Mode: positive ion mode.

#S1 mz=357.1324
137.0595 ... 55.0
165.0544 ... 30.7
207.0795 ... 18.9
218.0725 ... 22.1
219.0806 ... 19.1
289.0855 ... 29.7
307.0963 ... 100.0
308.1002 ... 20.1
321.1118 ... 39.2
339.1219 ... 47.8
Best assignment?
Ion formula C20H21O6+; adduct and structure open. (p = 1.00). tR 16.4 min.
Peak assignments: 137.0595 = C8H9O2+; 165.0544 = C9H9O3+; 207.0795 = C15H11O+; 218.0725 = C16H10O+•; 219.0806 = C16H11O+; 289.0855 = C19H13O3+ (loss of CH8O3); 307.0963 = C19H15O4+ (loss of CH6O2); 321.1118 = C20H17O4+ (loss of 2 H2O); 339.1219 = C20H19O5+ (loss of H2O)

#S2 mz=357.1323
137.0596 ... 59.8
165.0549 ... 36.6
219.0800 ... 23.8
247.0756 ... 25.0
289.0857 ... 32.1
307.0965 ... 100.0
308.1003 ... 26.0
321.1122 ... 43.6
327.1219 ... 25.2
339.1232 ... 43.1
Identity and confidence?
Ion formula C20H21O6+; adduct and structure open. (p = 1.00). tR 16.5 min.
Peak assignments: 137.0596 = C8H9O2+; 165.0549 = C9H9O3+; 219.0800 = C16H11O+; 247.0756 = C17H11O2+; 289.0857 = C19H13O3+ (loss of CH8O3); 307.0965 = C19H15O4+ (loss of CH6O2); 321.1122 = C20H17O4+ (loss of 2 H2O); 327.1219 = C19H19O5+ (loss of CH2O); 339.1232 = C20H19O5+ (loss of H2O)

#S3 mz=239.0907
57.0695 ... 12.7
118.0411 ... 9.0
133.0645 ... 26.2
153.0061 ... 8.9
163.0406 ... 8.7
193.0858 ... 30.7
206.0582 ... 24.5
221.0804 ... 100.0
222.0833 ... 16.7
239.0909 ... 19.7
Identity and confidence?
Ion formula C12H15O5+; adduct and structure open. (p = 1.00). tR 16.6 min.
Peak assignments: 57.0695 = C4H9+; 133.0645 = C9H9O+; 193.0858 = C11H13O3+ (loss of CH2O2); 206.0582 = C11H10O4+•; 221.0804 = C12H13O4+ (loss of H2O); 239.0909 = C12H15O5+ precursor

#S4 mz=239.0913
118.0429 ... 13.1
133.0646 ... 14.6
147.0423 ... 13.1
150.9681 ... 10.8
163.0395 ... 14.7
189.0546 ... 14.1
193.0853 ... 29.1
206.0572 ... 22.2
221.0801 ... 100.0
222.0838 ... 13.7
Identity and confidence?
Ion formula C12H15O5+; adduct and structure open. (p = 0.99). tR 16.6 min.
Peak assignments: 133.0646 = C9H9O+; 163.0395 = C9H7O3+ (loss of C3H8O2); 189.0546 = C11H9O3+ (loss of CH6O2); 193.0853 = C11H13O3+ (loss of CH2O2); 206.0572 = C11H10O4+•; 221.0801 = C12H13O4+ (loss of H2O)

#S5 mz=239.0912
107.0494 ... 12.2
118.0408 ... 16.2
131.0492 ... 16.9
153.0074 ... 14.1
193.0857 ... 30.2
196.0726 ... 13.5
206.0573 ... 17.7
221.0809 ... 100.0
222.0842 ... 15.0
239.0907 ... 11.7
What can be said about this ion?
C12H15O5+; most likely C12H14O5 as [M+H]+. No structure assigned. (p = 0.98). tR 16.6 min.
Peak assignments: 107.0494 = C7H7O+; 118.0408 = C8H6O+•; 131.0492 = C9H7O+; 193.0857 = C11H13O3+ (loss of CH2O2); 196.0726 = C10H12O4+•; 206.0573 = C11H10O4+•; 221.0809 = C12H13O4+ (loss of H2O); 239.0907 = C12H15O5+ precursor

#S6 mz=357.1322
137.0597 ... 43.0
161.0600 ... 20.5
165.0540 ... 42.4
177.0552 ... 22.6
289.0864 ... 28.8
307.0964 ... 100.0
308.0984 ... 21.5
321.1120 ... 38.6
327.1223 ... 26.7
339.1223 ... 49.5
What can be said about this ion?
Ion formula C20H21O6+; adduct and structure open. (p = 1.00). tR 16.7 min.
Peak assignments: 137.0597 = C8H9O2+; 161.0600 = C10H9O2+; 165.0540 = C9H9O3+; 177.0552 = C10H9O3+; 289.0864 = C19H13O3+ (loss of CH8O3); 307.0964 = C19H15O4+ (loss of CH6O2); 321.1120 = C20H17O4+ (loss of 2 H2O); 327.1223 = C19H19O5+ (loss of CH2O); 339.1223 = C20H19O5+ (loss of H2O)

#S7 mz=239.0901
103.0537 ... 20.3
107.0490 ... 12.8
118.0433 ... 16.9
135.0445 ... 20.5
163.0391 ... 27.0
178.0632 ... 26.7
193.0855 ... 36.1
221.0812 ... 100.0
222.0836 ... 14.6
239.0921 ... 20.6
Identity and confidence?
Ion formula C12H15O5+; adduct and structure open. (p = 1.00). tR 16.9 min.
Peak assignments: 103.0537 = C8H7+; 107.0490 = C7H7O+; 135.0445 = C8H7O2+; 163.0391 = C9H7O3+ (loss of C3H8O2); 178.0632 = C10H10O3+•; 193.0855 = C11H13O3+ (loss of CH2O2); 221.0812 = C12H13O4+ (loss of H2O); 239.0921 = C12H15O5+ precursor

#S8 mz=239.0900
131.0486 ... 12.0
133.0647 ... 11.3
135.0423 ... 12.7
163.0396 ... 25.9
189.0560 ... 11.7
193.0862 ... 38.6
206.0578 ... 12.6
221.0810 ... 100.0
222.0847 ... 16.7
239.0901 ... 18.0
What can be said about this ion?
Ion formula C12H15O5+; adduct and structure open. (p = 0.97). tR 16.9 min.
Peak assignments: 131.0486 = C9H7O+; 133.0647 = C9H9O+; 163.0396 = C9H7O3+ (loss of C3H8O2); 193.0862 = C11H13O3+ (loss of CH2O2); 206.0578 = C11H10O4+•; 221.0810 = C12H13O4+ (loss of H2O); 239.0901 = C12H15O5+ precursor

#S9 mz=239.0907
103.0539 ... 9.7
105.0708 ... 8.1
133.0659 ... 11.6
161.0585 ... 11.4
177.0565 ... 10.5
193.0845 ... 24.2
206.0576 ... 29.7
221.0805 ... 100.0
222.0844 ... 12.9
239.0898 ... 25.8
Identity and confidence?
Ion formula C12H15O5+; adduct and structure open. (p = 1.00). tR 17.0 min.
Peak assignments: 103.0539 = C8H7+; 105.0708 = C8H9+; 206.0576 = C11H10O4+•; 221.0805 = C12H13O4+ (loss of H2O); 239.0898 = C12H15O5+ precursor

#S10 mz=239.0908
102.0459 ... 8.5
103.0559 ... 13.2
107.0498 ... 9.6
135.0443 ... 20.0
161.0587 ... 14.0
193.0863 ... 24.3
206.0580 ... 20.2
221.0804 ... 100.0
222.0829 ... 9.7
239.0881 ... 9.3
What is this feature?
Ion formula C12H15O5+; adduct and structure open. (p = 1.00). tR 17.1 min.
Peak assignments: 107.0498 = C7H7O+; 135.0443 = C8H7O2+; 161.0587 = C10H9O2+ (loss of C2H6O3); 193.0863 = C11H13O3+ (loss of CH2O2); 206.0580 = C11H10O4+•; 221.0804 = C12H13O4+ (loss of H2O)

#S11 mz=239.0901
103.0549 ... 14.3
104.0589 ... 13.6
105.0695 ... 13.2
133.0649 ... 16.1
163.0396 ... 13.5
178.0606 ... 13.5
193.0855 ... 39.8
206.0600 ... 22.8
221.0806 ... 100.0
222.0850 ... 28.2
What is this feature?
Ion formula C12H15O5+; adduct and structure open. (p = 0.99). tR 17.1 min.
Peak assignments: 103.0549 = C8H7+; 105.0695 = C8H9+; 133.0649 = C9H9O+; 163.0396 = C9H7O3+ (loss of C3H8O2); 193.0855 = C11H13O3+ (loss of CH2O2); 221.0806 = C12H13O4+ (loss of H2O)

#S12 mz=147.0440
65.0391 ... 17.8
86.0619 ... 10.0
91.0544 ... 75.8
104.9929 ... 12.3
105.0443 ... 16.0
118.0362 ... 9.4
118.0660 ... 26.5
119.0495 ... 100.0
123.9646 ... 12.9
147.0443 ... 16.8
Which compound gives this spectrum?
Ion formula C9H7O2+; adduct and structure open. Possibly formed in the source. (p = 0.97). tR 17.2 min.
Peak assignments: 65.0391 = C5H5+ (loss of C4H2O2); 91.0544 = C7H7+ (loss of C2O2); 119.0495 = C8H7O+ (loss of CO); 147.0443 = C9H7O2+ precursor

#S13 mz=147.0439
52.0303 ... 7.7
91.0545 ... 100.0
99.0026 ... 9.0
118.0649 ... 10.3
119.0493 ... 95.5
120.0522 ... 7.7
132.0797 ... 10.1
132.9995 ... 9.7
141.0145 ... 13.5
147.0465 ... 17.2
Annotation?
Ion formula C9H7O2+; adduct and structure open. Possibly formed in the source. (p = 1.00). tR 17.2 min.
Peak assignments: 91.0545 = C7H7+ (loss of C2O2); 119.0493 = C8H7O+ (loss of CO)

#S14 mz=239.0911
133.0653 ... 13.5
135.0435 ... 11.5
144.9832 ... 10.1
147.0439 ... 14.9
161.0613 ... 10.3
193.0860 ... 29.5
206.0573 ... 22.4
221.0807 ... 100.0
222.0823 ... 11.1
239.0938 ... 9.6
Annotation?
Ion formula C12H15O5+; adduct and structure open. (p = 1.00). tR 17.3 min.
Peak assignments: 133.0653 = C9H9O+; 135.0435 = C8H7O2+; 147.0439 = C9H7O2+ (loss of C3H8O3); 193.0860 = C11H13O3+ (loss of CH2O2); 206.0573 = C11H10O4+•; 221.0807 = C12H13O4+ (loss of H2O); 239.0938 = C12H15O5+ precursor

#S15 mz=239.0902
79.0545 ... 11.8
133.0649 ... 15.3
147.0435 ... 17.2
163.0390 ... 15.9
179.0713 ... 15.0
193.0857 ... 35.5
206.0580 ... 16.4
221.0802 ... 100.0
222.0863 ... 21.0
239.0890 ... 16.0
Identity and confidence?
Ion formula C12H15O5+; adduct and structure open. (p = 1.00). tR 17.3 min.
Peak assignments: 79.0545 = C6H7+; 133.0649 = C9H9O+; 147.0435 = C9H7O2+ (loss of C3H8O3); 163.0390 = C9H7O3+ (loss of C3H8O2); 193.0857 = C11H13O3+ (loss of CH2O2); 206.0580 = C11H10O4+•; 221.0802 = C12H13O4+ (loss of H2O); 239.0890 = C12H15O5+ precursor

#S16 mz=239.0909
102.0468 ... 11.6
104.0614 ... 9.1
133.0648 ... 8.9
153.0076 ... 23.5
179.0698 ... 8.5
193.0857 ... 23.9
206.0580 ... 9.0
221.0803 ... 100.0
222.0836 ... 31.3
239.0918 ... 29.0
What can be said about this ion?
Ion formula C12H15O5+; adduct and structure open. (p = 0.99). tR 17.3 min.
Peak assignments: 102.0468 = C8H6+•; 133.0648 = C9H9O+; 179.0698 = C10H11O3+ (loss of C2H4O2); 193.0857 = C11H13O3+ (loss of CH2O2); 221.0803 = C12H13O4+ (loss of H2O); 239.0918 = C12H15O5+ precursor

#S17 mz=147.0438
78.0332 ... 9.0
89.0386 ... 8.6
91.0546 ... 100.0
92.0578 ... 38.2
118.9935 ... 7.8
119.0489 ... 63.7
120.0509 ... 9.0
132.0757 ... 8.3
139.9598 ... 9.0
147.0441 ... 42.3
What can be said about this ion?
Ion formula C9H7O2+; adduct and structure open. Possibly formed in the source. (p = 1.00). tR 17.3 min.
Peak assignments: 89.0386 = C7H5+ (loss of C2H2O2); 91.0546 = C7H7+ (loss of C2O2); 119.0489 = C8H7O+ (loss of CO); 147.0441 = C9H7O2+ precursor

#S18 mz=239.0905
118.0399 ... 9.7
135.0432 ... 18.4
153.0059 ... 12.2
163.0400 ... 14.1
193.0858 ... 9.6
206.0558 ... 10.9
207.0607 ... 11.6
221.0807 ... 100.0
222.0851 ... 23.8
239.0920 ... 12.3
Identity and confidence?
Ion formula C12H15O5+; adduct and structure open. (p = 1.00). tR 17.3 min.
Peak assignments: 135.0432 = C8H7O2+; 193.0858 = C11H13O3+ (loss of CH2O2); 221.0807 = C12H13O4+ (loss of H2O); 239.0920 = C12H15O5+ precursor

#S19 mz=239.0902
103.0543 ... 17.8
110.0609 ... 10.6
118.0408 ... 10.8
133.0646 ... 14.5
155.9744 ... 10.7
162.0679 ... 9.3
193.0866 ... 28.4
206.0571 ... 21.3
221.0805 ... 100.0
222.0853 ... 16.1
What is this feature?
Ion formula C12H15O5+; adduct and structure open. (p = 0.99). tR 17.4 min.
Peak assignments: 103.0543 = C8H7+; 118.0408 = C8H6O+•; 133.0646 = C9H9O+; 193.0866 = C11H13O3+ (loss of CH2O2); 206.0571 = C11H10O4+•; 221.0805 = C12H13O4+ (loss of H2O)

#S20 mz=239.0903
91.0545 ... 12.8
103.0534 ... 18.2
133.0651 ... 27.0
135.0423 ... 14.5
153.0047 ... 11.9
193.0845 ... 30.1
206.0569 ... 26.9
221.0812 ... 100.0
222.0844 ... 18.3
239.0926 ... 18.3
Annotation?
Ion formula C12H15O5+; adduct and structure open. (p = 1.00). tR 17.4 min.
Peak assignments: 91.0545 = C7H7+; 103.0534 = C8H7+; 133.0651 = C9H9O+; 206.0569 = C11H10O4+•; 221.0812 = C12H13O4+ (loss of H2O); 239.0926 = C12H15O5+ precursor

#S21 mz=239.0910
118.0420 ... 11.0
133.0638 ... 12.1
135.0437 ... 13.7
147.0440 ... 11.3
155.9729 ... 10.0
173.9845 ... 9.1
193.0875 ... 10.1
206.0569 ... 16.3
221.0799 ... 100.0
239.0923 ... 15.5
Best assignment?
Ion formula C12H15O5+; adduct and structure open. (p = 1.00). tR 17.4 min.
Peak assignments: 118.0420 = C8H6O+•; 135.0437 = C8H7O2+; 147.0440 = C9H7O2+ (loss of C3H8O3); 206.0569 = C11H10O4+•; 221.0799 = C12H13O4+ (loss of H2O); 239.0923 = C12H15O5+ precursor

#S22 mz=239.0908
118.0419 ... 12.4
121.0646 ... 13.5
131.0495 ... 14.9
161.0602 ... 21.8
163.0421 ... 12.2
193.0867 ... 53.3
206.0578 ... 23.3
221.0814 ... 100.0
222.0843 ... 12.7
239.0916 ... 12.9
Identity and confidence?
Ion formula C12H15O5+; adduct and structure open. (p = 1.00). tR 17.5 min.
Peak assignments: 118.0419 = C8H6O+•; 121.0646 = C8H9O+; 131.0495 = C9H7O+; 161.0602 = C10H9O2+ (loss of C2H6O3); 193.0867 = C11H13O3+ (loss of CH2O2); 206.0578 = C11H10O4+•; 221.0814 = C12H13O4+ (loss of H2O); 239.0916 = C12H15O5+ precursor

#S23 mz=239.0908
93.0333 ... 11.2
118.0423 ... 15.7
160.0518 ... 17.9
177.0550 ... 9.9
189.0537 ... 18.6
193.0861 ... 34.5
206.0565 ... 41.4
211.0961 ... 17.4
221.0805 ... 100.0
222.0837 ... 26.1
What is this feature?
Ion formula C12H15O5+; adduct and structure open. (p = 1.00). tR 17.5 min.
Peak assignments: 93.0333 = C6H5O+; 118.0423 = C8H6O+•; 160.0518 = C10H8O2+•; 177.0550 = C10H9O3+ (loss of C2H6O2); 189.0537 = C11H9O3+ (loss of CH6O2); 193.0861 = C11H13O3+ (loss of CH2O2); 206.0565 = C11H10O4+•; 211.0961 = C11H15O4+ (loss of CO); 221.0805 = C12H13O4+ (loss of H2O)

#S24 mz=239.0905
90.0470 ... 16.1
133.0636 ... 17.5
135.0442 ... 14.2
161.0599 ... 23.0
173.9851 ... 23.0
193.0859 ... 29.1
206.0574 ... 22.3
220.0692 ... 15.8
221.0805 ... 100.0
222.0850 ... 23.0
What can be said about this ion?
Ion formula C12H15O5+; adduct and structure open. (p = 1.00). tR 17.5 min.
Peak assignments: 90.0470 = C7H6+•; 135.0442 = C8H7O2+; 161.0599 = C10H9O2+ (loss of C2H6O3); 193.0859 = C11H13O3+ (loss of CH2O2); 206.0574 = C11H10O4+•; 221.0805 = C12H13O4+ (loss of H2O)

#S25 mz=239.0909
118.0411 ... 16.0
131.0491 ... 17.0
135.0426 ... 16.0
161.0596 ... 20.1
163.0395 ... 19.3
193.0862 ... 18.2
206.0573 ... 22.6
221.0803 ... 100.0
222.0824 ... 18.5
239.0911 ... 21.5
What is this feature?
Ion formula C12H15O5+; adduct and structure open. (p = 1.00). tR 17.5 min.
Peak assignments: 118.0411 = C8H6O+•; 131.0491 = C9H7O+; 161.0596 = C10H9O2+ (loss of C2H6O3); 163.0395 = C9H7O3+ (loss of C3H8O2); 193.0862 = C11H13O3+ (loss of CH2O2); 206.0573 = C11H10O4+•; 221.0803 = C12H13O4+ (loss of H2O); 239.0911 = C12H15O5+ precursor

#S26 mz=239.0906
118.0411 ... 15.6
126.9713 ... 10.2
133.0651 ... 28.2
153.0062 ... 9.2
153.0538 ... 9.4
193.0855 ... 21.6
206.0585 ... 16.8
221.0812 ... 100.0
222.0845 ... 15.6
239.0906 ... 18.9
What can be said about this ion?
Ion formula C12H15O5+; adduct and structure open. (p = 1.00). tR 17.6 min.
Peak assignments: 118.0411 = C8H6O+•; 133.0651 = C9H9O+; 153.0538 = C8H9O3+ (loss of C4H6O2); 193.0855 = C11H13O3+ (loss of CH2O2); 221.0812 = C12H13O4+ (loss of H2O); 239.0906 = C12H15O5+ precursor

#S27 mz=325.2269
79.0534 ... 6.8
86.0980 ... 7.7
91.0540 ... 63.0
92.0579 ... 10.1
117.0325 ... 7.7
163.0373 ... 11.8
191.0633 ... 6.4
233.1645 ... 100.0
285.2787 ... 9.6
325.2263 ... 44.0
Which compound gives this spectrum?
Ion formula C21H29N2O+; adduct and structure open. Class: Carboxylic acids and derivatives. (p = 0.99). tR 17.6 min.
Peak assignments: 79.0534 = C6H7+; 91.0540 = C7H7+; 117.0325 = C8H5O+; 233.1645 = C14H21N2O+ (loss of C7H8); 325.2263 = C21H29N2O+ precursor

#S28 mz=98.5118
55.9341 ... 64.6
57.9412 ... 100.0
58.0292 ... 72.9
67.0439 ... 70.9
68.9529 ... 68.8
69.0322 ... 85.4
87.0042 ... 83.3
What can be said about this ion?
No annotation. tR 17.6 min.

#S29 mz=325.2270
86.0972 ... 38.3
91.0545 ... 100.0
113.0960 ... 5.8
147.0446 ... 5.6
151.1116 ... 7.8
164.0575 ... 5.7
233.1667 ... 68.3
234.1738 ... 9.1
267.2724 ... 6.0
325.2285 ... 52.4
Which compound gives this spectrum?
Ion formula C21H29N2O+; adduct and structure open. Class: Carboxylic acids and derivatives. (p = 0.99). tR 17.6 min.
Peak assignments: 86.0972 = C5H12N+; 91.0545 = C7H7+; 113.0960 = C7H13O+; 151.1116 = C10H15O+; 325.2285 = C21H29N2O+ precursor

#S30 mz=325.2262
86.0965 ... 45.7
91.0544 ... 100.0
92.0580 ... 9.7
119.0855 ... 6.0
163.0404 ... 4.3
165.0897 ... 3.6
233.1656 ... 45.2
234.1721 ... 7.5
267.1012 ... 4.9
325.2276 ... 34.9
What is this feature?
C21H29N2O, [M]+: Denatonium or an isomer (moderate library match). CC[N+](CC)(CC(=O)Nc1c(C)cccc1C)Cc1ccccc1. Compound class: Carboxylic acids and derivatives. tR 17.6 min.
Peak assignments: 86.0965 = C5H12N+; 91.0544 = C7H7+; 233.1656 = C14H21N2O+ (loss of C7H8); 325.2276 = C21H29N2O+ precursor

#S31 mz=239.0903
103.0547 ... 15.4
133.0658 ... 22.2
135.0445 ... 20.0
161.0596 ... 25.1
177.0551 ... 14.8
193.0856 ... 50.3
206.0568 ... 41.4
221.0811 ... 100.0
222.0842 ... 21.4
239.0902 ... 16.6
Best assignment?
Ion formula C12H15O5+; adduct and structure open. (p = 1.00). tR 17.7 min.
Peak assignments: 103.0547 = C8H7+; 133.0658 = C9H9O+; 135.0445 = C8H7O2+; 161.0596 = C10H9O2+ (loss of C2H6O3); 177.0551 = C10H9O3+ (loss of C2H6O2); 193.0856 = C11H13O3+ (loss of CH2O2); 206.0568 = C11H10O4+•; 221.0811 = C12H13O4+ (loss of H2O); 239.0902 = C12H15O5+ precursor

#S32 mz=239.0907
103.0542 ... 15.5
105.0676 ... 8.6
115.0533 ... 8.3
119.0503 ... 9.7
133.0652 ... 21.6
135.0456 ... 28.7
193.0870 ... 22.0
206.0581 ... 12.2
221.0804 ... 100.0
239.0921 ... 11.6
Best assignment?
Ion formula C12H15O5+; adduct and structure open. (p = 1.00). tR 17.8 min.
Ranked candidates for C12H14O5 [M+H]+: 3,4,5-Trimethoxycinnamic acid, COc1cc(C=CC(=O)O)cc(OC)c1OC: 0.06; 3-(2-hydroxy-3,4-dimethoxyphenyl)but-2-enoic acid, COc1ccc(C(C)=CC(=O)O)c(O)c1OC: 0.05; not listed: 0.89
Peak assignments: 103.0542 = C8H7+; 115.0533 = C9H7+; 133.0652 = C9H9O+; 206.0581 = C11H10O4+•; 221.0804 = C12H13O4+ (loss of H2O); 239.0921 = C12H15O5+ precursor

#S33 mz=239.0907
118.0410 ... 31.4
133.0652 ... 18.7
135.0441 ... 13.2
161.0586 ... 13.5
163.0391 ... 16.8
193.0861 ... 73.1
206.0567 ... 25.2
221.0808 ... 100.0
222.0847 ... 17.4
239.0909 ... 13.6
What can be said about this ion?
C12H15O5+; most likely C12H14O5 as [M+H]+. No structure assigned. (p = 0.74). tR 17.8 min.
Peak assignments: 118.0410 = C8H6O+•; 133.0652 = C9H9O+; 135.0441 = C8H7O2+; 163.0391 = C9H7O3+ (loss of C3H8O2); 193.0861 = C11H13O3+ (loss of CH2O2); 206.0567 = C11H10O4+•; 221.0808 = C12H13O4+ (loss of H2O); 239.0909 = C12H15O5+ precursor

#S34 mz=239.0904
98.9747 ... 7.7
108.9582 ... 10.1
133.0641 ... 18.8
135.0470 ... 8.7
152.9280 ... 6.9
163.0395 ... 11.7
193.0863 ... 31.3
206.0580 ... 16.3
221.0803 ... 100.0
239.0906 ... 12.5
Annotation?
Ion formula C12H15O5+; adduct and structure open. (p = 1.00). tR 17.8 min.
Peak assignments: 133.0641 = C9H9O+; 163.0395 = C9H7O3+ (loss of C3H8O2); 193.0863 = C11H13O3+ (loss of CH2O2); 206.0580 = C11H10O4+•; 221.0803 = C12H13O4+ (loss of H2O); 239.0906 = C12H15O5+ precursor

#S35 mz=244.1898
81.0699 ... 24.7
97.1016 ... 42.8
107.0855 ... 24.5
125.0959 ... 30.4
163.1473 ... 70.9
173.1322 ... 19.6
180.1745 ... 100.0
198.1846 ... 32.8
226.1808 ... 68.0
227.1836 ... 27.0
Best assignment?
C13H26NO3+; most likely C13H25NO3 as [M+H]+. No structure assigned. Class: Fatty Acyls. (p = 0.91). tR 17.8 min.
Ranked candidates for C13H25NO3 [M+H]+: 13-amino-13-oxotridecanoic acid, NC(=O)CCCCCCCCCCCC(=O)O (in silico): 0.21; not listed: 0.79
Peak assignments: 81.0699 = C6H9+; 97.1016 = C7H13+; 107.0855 = C8H11+; 125.0959 = C8H13O+; 163.1473 = C12H19+ (loss of CH7NO3); 173.1322 = C13H17+ (loss of H9NO3); 180.1745 = C12H22N+ (loss of CH2O2 + H2O); 198.1846 = C12H24NO+ (loss of CH2O2); 226.1808 = C13H24NO2+ (loss of H2O)

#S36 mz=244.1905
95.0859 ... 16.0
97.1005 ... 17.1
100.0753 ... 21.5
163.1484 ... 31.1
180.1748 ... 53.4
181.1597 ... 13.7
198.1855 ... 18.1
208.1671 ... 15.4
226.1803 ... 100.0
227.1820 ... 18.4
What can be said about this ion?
Ion formula C13H26NO3+; adduct and structure open. Class: Fatty Acyls. (p = 1.00). tR 17.9 min.
Peak assignments: 95.0859 = C7H11+; 97.1005 = C7H13+; 100.0753 = C5H10NO+; 163.1484 = C12H19+ (loss of CH7NO3); 180.1748 = C12H22N+ (loss of CH2O2 + H2O); 181.1597 = C12H21O+ (loss of CH5NO2); 198.1855 = C12H24NO+ (loss of CH2O2); 226.1803 = C13H24NO2+ (loss of H2O)

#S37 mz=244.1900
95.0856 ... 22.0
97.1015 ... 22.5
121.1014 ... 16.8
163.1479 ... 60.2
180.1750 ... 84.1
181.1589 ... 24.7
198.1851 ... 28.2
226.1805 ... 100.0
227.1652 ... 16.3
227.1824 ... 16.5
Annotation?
Ion formula C13H26NO3+; adduct and structure open. Class: Fatty Acyls. (p = 1.00). tR 17.9 min.
Peak assignments: 95.0856 = C7H11+; 97.1015 = C7H13+; 121.1014 = C9H13+; 163.1479 = C12H19+ (loss of CH7NO3); 180.1750 = C12H22N+ (loss of CH2O2 + H2O); 181.1589 = C12H21O+ (loss of CH5NO2); 198.1851 = C12H24NO+ (loss of CH2O2); 226.1805 = C13H24NO2+ (loss of H2O)

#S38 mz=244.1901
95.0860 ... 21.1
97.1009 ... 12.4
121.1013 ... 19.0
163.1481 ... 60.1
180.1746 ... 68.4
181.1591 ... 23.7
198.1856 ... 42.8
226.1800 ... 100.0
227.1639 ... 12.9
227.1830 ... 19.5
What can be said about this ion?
Ion formula C13H26NO3+; adduct and structure open. Class: Fatty Acyls. (p = 1.00). tR 17.9 min.
Peak assignments: 95.0860 = C7H11+; 97.1009 = C7H13+; 121.1013 = C9H13+; 163.1481 = C12H19+ (loss of CH7NO3); 180.1746 = C12H22N+ (loss of CH2O2 + H2O); 181.1591 = C12H21O+ (loss of CH5NO2); 198.1856 = C12H24NO+ (loss of CH2O2); 226.1800 = C13H24NO2+ (loss of H2O); 227.1639 = C13H23O3+ (loss of NH3)

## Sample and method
Sample origin: Stereospermum acuminatissimum
Study design: Dereplication of iridoid-type compounds in an extract of Stereospermum acuminatissimum using GNPS molecular networking.
Project: extraction of irridoids from stereospermum genus.
